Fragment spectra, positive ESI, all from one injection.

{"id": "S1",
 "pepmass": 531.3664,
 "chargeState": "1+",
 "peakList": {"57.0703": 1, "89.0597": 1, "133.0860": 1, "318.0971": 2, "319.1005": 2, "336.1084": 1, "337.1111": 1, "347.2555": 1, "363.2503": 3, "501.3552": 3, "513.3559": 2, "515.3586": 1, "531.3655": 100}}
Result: Likely formula C30H52O6 ([M+Na]+, ion C30H52NaO6+). Retention 403 s.
Fragment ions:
  57.0703 C4H9+
  347.2555 C20H36NaO3+
  363.2503 C20H36NaO4+
  501.3552 C29H50NaO5+
  513.3559 C30H50NaO5+
  531.3655 C30H52NaO6+ precursor

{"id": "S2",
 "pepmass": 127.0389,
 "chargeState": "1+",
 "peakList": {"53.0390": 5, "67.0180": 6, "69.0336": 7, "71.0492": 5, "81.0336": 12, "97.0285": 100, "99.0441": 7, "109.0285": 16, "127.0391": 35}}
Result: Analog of Vanillin (COc1cc(C=O)ccc1O); mass difference -26.0157, -C2H2. That gives C6H6O3 ([M+H]+). Likely change: C2H2 fewer. The scaffold is a hypothesis. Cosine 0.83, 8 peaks. Retention 460 s.
Fragment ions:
  53.0390 C4H5+
  69.0336 C4H5O+
  71.0492 C4H7O+
  81.0336 C5H5O+
  97.0285 C5H5O2+
  99.0441 C5H7O2+
  109.0285 C6H5O2+
  127.0391 C6H7O3+ precursor

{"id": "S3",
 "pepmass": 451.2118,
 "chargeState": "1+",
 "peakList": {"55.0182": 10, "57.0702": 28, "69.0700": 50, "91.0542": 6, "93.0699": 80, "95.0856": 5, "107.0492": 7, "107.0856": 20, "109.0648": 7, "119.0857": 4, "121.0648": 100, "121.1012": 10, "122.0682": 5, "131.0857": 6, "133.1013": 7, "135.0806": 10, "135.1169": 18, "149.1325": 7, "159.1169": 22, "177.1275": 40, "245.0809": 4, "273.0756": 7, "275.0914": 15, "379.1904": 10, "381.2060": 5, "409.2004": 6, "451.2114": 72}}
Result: The ion is C27H31O6+. Retention 396 s.
Fragment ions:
  55.0182 C3H3O+
  57.0702 C4H9+
  69.0700 C5H9+
  91.0542 C7H7+
  93.0699 C7H9+
  95.0856 C7H11+
  107.0492 C7H7O+
  107.0856 C8H11+
  109.0648 C7H9O+
  119.0857 C9H11+
  121.0648 C8H9O+
  131.0857 C10H11+
  133.1013 C10H13+
  135.0806 C9H11O+
  135.1169 C10H15+
  149.1325 C11H17+
  159.1169 C12H15+
  177.1275 C12H17O+
  245.0809 C14H13O4+
  273.0756 C15H13O5+
  275.0914 C15H15O5+
  379.1904 C24H27O4+
  381.2060 C24H29O4+
  409.2004 C25H29O5+
  451.2114 C27H31O6+ precursor

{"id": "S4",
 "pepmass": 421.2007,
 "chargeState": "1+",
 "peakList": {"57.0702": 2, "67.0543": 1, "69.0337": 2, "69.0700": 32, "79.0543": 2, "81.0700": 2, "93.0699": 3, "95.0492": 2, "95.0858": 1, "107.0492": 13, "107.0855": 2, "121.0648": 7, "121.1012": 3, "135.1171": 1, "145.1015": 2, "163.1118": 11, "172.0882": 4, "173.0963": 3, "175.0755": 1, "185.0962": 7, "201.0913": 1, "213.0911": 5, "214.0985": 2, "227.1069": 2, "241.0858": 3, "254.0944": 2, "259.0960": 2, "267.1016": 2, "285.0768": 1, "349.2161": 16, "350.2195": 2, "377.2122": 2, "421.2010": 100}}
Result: Likely formula C26H28O5 ([M+H]+, ion C26H29O5+). Retention 428 s.
Fragment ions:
  57.0702 C4H9+
  67.0543 C5H7+
  69.0337 C4H5O+
  69.0700 C5H9+
  79.0543 C6H7+
  81.0700 C6H9+
  93.0699 C7H9+
  95.0492 C6H7O+
  95.0858 C7H11+
  107.0492 C7H7O+
  107.0855 C8H11+
  121.0648 C8H9O+
  135.1171 C10H15+
  145.1015 C11H13+
  163.1118 C11H15O+
  172.0882 C12H12O+•
  173.0963 C12H13O+
  175.0755 C11H11O2+
  185.0962 C13H13O+
  201.0913 C13H13O2+
  213.0911 C14H13O2+
  227.1069 C15H15O2+
  241.0858 C15H13O3+
  259.0960 C15H15O4+
  267.1016 C17H15O3+
  285.0768 C16H13O5+
  349.2161 C24H29O2+
  377.2122 C25H29O3+
  421.2010 C26H29O5+ precursor

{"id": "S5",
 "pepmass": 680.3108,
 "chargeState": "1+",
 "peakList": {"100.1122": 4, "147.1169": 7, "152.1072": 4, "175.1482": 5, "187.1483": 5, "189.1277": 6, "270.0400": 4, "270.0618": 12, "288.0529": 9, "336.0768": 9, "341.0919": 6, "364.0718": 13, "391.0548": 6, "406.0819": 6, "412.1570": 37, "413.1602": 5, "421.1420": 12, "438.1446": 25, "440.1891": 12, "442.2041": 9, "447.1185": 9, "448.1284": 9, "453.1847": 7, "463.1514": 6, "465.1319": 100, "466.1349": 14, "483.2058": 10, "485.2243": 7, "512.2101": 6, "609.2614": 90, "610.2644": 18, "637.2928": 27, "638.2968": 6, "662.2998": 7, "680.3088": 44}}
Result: No annotation. Retention 453 s.

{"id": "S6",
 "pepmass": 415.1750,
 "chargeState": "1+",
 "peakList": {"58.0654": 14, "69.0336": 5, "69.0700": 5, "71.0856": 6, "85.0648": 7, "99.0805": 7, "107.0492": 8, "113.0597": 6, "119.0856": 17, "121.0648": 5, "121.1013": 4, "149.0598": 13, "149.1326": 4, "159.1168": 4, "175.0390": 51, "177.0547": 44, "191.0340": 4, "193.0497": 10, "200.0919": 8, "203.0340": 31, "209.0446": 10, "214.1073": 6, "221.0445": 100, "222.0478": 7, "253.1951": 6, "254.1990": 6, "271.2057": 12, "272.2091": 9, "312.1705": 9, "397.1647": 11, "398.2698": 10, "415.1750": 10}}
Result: The ion is C23H27O7+. Retention 398 s.
Fragment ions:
  69.0336 C4H5O+
  69.0700 C5H9+
  71.0856 C5H11+
  85.0648 C5H9O+
  99.0805 C6H11O+
  107.0492 C7H7O+
  113.0597 C6H9O2+
  119.0856 C9H11+
  121.0648 C8H9O+
  149.0598 C9H9O2+
  149.1326 C11H17+
  159.1168 C12H15+
  175.0390 C10H7O3+
  177.0547 C10H9O3+
  191.0340 C10H7O4+
  193.0497 C10H9O4+
  203.0340 C11H7O4+
  209.0446 C10H9O5+
  221.0445 C11H9O5+
  253.1951 C19H25+
  397.1647 C23H25O6+
  415.1750 C23H27O7+ precursor

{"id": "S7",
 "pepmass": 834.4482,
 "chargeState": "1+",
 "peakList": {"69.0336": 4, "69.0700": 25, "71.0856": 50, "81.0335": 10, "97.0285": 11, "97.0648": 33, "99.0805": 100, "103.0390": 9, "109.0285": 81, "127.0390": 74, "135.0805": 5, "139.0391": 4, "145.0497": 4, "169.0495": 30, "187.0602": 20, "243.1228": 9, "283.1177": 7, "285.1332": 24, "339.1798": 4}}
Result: Likely formula C40H64O17 ([M+NH4]+, ion C40H68NO17+). Retention 477 s.
Fragment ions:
  69.0336 C4H5O+
  69.0700 C5H9+
  71.0856 C5H11+
  81.0335 C5H5O+
  97.0285 C5H5O2+
  97.0648 C6H9O+
  99.0805 C6H11O+
  103.0390 C4H7O3+
  109.0285 C6H5O2+
  127.0390 C6H7O3+
  135.0805 C9H11O+
  139.0391 C7H7O3+
  145.0497 C6H9O4+
  169.0495 C8H9O4+
  187.0602 C8H11O5+
  243.1228 C12H19O5+
  283.1177 C14H19O6+
  285.1332 C14H21O6+
  339.1798 C18H27O6+

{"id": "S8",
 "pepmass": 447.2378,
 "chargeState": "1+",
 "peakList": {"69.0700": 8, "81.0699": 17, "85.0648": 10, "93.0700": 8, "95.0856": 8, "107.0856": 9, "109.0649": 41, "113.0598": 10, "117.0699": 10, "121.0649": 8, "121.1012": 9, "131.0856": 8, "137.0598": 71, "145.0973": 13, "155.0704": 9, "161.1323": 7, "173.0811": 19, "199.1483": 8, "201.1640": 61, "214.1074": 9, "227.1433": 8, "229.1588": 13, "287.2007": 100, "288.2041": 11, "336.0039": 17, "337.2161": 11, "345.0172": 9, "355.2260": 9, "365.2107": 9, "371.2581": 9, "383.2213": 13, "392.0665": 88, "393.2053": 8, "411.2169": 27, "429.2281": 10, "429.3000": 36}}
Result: The ion is C25H35O7+. Retention 400 s.
Fragment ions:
  69.0700 C5H9+
  81.0699 C6H9+
  85.0648 C5H9O+
  93.0700 C7H9+
  95.0856 C7H11+
  107.0856 C8H11+
  109.0649 C7H9O+
  113.0598 C6H9O2+
  117.0699 C9H9+
  121.0649 C8H9O+
  131.0856 C10H11+
  137.0598 C8H9O2+
  155.0704 C8H11O3+
  161.1323 C12H17+
  173.0811 C8H13O4+
  199.1483 C15H19+
  201.1640 C15H21+
  227.1433 C16H19O+
  229.1588 C16H21O+
  287.2007 C19H27O2+
  337.2161 C23H29O2+
  355.2260 C23H31O3+
  365.2107 C24H29O3+
  383.2213 C24H31O4+
  393.2053 C25H29O4+
  411.2169 C25H31O5+
  429.2281 C25H33O6+

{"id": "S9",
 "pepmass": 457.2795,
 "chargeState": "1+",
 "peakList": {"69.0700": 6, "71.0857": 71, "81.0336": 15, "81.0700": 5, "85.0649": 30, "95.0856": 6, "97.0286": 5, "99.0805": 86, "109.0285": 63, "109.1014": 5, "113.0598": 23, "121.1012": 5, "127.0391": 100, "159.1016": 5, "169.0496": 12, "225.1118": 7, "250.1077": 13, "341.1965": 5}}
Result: The ion is C24H41O8+. Retention 455 s.
Fragment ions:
  69.0700 C5H9+
  71.0857 C5H11+
  81.0336 C5H5O+
  81.0700 C6H9+
  85.0649 C5H9O+
  95.0856 C7H11+
  97.0286 C5H5O2+
  99.0805 C6H11O+
  109.0285 C6H5O2+
  109.1014 C8H13+
  113.0598 C6H9O2+
  127.0391 C6H7O3+
  159.1016 C8H15O3+
  169.0496 C8H9O4+
  225.1118 C12H17O4+
  341.1965 C18H29O6+

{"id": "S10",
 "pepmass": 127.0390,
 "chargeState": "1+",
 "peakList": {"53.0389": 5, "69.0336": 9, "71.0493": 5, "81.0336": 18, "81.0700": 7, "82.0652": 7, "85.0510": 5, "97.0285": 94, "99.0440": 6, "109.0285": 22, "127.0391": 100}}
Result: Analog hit: Vanillin | COc1cc(C=O)ccc1O | [M+H]+ | delta -26.0157 | -C2H2. Ion C6H7O3+, neutral C6H6O3. The link is tentative. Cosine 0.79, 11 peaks. Retention 427 s.
Fragment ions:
  53.0389 C4H5+
  69.0336 C4H5O+
  71.0493 C4H7O+
  81.0336 C5H5O+
  97.0285 C5H5O2+
  99.0440 C5H7O2+
  109.0285 C6H5O2+
  127.0391 C6H7O3+ precursor

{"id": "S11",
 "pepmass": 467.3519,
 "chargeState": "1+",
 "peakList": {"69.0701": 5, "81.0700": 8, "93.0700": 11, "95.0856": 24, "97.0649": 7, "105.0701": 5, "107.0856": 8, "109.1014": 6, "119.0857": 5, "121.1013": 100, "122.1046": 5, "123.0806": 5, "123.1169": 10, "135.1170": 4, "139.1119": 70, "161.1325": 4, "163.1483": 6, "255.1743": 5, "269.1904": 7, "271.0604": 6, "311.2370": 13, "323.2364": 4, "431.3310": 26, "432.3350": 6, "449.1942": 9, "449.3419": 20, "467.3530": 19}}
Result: The ion is C31H47O3+. Retention 412 s.
Fragment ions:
  69.0701 C5H9+
  81.0700 C6H9+
  93.0700 C7H9+
  95.0856 C7H11+
  97.0649 C6H9O+
  105.0701 C8H9+
  107.0856 C8H11+
  109.1014 C8H13+
  119.0857 C9H11+
  123.0806 C8H11O+
  123.1169 C9H15+
  135.1170 C10H15+
  139.1119 C9H15O+
  161.1325 C12H17+
  163.1483 C12H19+
  255.1743 C18H23O+
  269.1904 C19H25O+
  311.2370 C22H31O+
  323.2364 C23H31O+
  431.3310 C31H43O+
  449.3419 C31H45O2+
  467.3530 C31H47O3+ precursor

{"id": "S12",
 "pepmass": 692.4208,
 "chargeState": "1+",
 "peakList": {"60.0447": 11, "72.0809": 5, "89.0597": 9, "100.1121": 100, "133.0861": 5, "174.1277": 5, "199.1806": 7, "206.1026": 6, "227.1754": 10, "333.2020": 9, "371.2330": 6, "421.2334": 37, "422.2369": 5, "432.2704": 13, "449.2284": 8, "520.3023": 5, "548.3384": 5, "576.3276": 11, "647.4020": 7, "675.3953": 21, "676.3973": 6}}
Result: Likely formula C35H54N4O9 ([M+NH4]+, ion C35H58N5O9+). Likely class: Peptidomimetics. Retention 412 s.
Fragment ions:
  60.0447 C2H6NO+
  72.0809 C4H10N+
  100.1121 C6H14N+
  174.1277 C12H16N+
  199.1806 C11H23N2O+
  206.1026 C8H16NO5+
  227.1754 C12H23N2O2+
  333.2020 C15H29N2O6+
  371.2330 C22H31N2O3+
  421.2334 C22H33N2O6+
  432.2704 C20H38N3O7+
  449.2284 C23H33N2O7+
  520.3023 C27H42N3O7+
  576.3276 C30H46N3O8+
  647.4020 C34H55N4O8+
  675.3953 C35H55N4O9+

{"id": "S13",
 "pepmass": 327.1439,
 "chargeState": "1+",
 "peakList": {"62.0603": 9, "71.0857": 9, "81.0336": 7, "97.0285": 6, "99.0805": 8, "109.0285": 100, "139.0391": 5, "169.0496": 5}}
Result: The ion is C16H23O7+. Retention 448 s.
Fragment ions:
  71.0857 C5H11+
  81.0336 C5H5O+
  97.0285 C5H5O2+
  99.0805 C6H11O+
  109.0285 C6H5O2+
  139.0391 C7H7O3+
  169.0496 C8H9O4+

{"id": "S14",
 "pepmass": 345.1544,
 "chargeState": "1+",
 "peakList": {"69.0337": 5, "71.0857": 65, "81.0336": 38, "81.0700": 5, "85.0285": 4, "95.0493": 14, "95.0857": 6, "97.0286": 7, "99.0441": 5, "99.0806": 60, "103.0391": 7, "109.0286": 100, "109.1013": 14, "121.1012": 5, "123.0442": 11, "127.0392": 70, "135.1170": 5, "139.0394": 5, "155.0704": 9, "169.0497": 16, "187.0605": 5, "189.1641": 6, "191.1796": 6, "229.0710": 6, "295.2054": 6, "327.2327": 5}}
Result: Tentative composition C16H25O8+. Retention 451 s.
Fragment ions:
  69.0337 C4H5O+
  71.0857 C5H11+
  81.0336 C5H5O+
  81.0700 C6H9+
  85.0285 C4H5O2+
  95.0493 C6H7O+
  95.0857 C7H11+
  97.0286 C5H5O2+
  99.0441 C5H7O2+
  99.0806 C6H11O+
  103.0391 C4H7O3+
  109.0286 C6H5O2+
  109.1013 C8H13+
  123.0442 C7H7O2+
  127.0392 C6H7O3+
  135.1170 C10H15+
  139.0394 C7H7O3+
  155.0704 C8H11O3+
  169.0497 C8H9O4+
  187.0605 C8H11O5+
  189.1641 C14H21+
  229.0710 C10H13O6+

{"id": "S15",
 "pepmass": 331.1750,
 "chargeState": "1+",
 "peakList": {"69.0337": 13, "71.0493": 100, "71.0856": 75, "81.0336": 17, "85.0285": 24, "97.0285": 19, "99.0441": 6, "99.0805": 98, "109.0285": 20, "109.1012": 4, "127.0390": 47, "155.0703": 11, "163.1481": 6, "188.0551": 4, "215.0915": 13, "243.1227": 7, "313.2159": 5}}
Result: The ion is C16H27O7+. Retention 432 s.
Fragment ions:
  69.0337 C4H5O+
  71.0493 C4H7O+
  71.0856 C5H11+
  81.0336 C5H5O+
  85.0285 C4H5O2+
  97.0285 C5H5O2+
  99.0441 C5H7O2+
  99.0805 C6H11O+
  109.0285 C6H5O2+
  109.1012 C8H13+
  127.0390 C6H7O3+
  155.0703 C8H11O3+
  163.1481 C12H19+
  215.0915 C10H15O5+
  243.1227 C12H19O5+

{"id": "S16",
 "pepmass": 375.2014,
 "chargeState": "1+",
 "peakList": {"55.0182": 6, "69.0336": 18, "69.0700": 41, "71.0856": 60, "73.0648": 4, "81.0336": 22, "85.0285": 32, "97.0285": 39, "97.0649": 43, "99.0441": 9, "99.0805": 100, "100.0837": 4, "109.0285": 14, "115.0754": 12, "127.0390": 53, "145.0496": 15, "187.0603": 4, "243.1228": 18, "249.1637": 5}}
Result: The ion is C18H31O8+. Retention 430 s.
Fragment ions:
  55.0182 C3H3O+
  69.0336 C4H5O+
  69.0700 C5H9+
  71.0856 C5H11+
  73.0648 C4H9O+
  81.0336 C5H5O+
  85.0285 C4H5O2+
  97.0285 C5H5O2+
  97.0649 C6H9O+
  99.0441 C5H7O2+
  99.0805 C6H11O+
  109.0285 C6H5O2+
  115.0754 C6H11O2+
  127.0390 C6H7O3+
  145.0496 C6H9O4+
  187.0603 C8H11O5+
  243.1228 C12H19O5+

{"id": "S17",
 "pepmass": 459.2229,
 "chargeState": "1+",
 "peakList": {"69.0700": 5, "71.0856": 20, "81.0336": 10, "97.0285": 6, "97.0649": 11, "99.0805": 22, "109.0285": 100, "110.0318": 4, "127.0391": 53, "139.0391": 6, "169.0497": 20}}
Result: The ion is C22H35O10+. Retention 467 s.
Fragment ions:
  69.0700 C5H9+
  71.0856 C5H11+
  81.0336 C5H5O+
  97.0285 C5H5O2+
  97.0649 C6H9O+
  99.0805 C6H11O+
  109.0285 C6H5O2+
  127.0391 C6H7O3+
  139.0391 C7H7O3+
  169.0497 C8H9O4+

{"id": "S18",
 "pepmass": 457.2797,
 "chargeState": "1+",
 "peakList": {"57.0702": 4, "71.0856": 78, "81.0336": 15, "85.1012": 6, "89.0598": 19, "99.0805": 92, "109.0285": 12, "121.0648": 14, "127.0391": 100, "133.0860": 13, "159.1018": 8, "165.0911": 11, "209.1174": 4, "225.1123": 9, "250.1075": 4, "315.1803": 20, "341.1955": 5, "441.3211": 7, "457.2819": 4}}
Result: The ion is C24H41O8+. Retention 427 s.
Fragment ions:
  57.0702 C4H9+
  71.0856 C5H11+
  81.0336 C5H5O+
  85.1012 C6H13+
  89.0598 C4H9O2+
  99.0805 C6H11O+
  109.0285 C6H5O2+
  121.0648 C8H9O+
  127.0391 C6H7O3+
  133.0860 C6H13O3+
  159.1018 C8H15O3+
  165.0911 C10H13O2+
  209.1174 C12H17O3+
  225.1123 C12H17O4+
  315.1803 C16H27O6+
  341.1955 C18H29O6+
  457.2819 C24H41O8+ precursor

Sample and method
Organism: Alternaria
MS platform: Q Exactive
Time: 3 weeks
Extract: ethyl acetate
Method: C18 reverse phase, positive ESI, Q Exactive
Material: fungal culture extract
Project: Chemical and Genetic Fungal Diversity
